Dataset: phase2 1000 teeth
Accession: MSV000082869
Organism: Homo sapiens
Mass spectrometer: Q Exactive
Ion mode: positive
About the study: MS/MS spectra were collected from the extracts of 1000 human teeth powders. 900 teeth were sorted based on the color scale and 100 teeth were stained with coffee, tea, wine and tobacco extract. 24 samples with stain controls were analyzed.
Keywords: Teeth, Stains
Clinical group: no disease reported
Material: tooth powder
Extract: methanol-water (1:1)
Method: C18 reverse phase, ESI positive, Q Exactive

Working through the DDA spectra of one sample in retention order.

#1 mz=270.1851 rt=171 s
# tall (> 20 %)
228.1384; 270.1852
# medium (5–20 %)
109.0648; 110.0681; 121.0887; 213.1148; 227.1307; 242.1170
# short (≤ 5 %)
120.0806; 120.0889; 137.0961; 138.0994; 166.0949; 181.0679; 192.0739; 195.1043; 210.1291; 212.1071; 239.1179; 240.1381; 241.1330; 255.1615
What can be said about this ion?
C18H24NO+; most likely C18H23NO as [M+H]+. No structure assigned. Confidence 0.92.
Peak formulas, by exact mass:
  109.0648 = C7H9O+
  120.0806 = C8H10N+
  121.0887 = C8H11N+•
  137.0961 = C9H13O+
  212.1071 = C14H14NO+ loss of C4H10
  213.1148 = C14H15NO+•
  227.1307 = C15H17NO+•
  228.1384 = C15H18NO+ loss of C3H6
  255.1615 = C17H21NO+•
  270.1852 = precursor

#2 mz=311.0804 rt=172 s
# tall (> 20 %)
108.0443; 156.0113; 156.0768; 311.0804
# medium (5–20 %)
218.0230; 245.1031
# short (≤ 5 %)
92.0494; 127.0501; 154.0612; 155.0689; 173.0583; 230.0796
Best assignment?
Level 2: Sulfadimethoxine | C12H14N4O4S | [M+H]+ | COc1cc(NS(=O)(=O)c2ccc(N)cc2)nc(OC)n1 A positional isomer or stereoisomer could give the same spectrum.
Peak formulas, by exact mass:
  92.0494 = C6H6N+ (piece *c1ccc(N)cc1)
  108.0443 = C6H6NO+
  127.0501 = C5H7N2O2+
  154.0612 = C6H8N3O2+ (piece *Nc1cc(OC)nc(OC)n1)
  156.0113 = C6H6NO2S+ (piece *S(=O)(=O)c1ccc(N)cc1)
  156.0768 = C6H10N3O2+ (piece *Nc1cc(OC)nc(OC)n1)
  218.0230 = C6H8N3O4S+ (piece *S(=O)(=O)Nc1cc(OC)nc(OC)n1)
  245.1031 = C12H13N4O2+ loss of H2O2S
  311.0804 = precursor

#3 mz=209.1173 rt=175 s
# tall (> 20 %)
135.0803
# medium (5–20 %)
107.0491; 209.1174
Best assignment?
The ion is C12H17O3+. Confidence 0.99.
Peak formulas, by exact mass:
  107.0491 = C7H7O+
  135.0803 = C9H11O+ loss of C3H6O2
  209.1174 = precursor
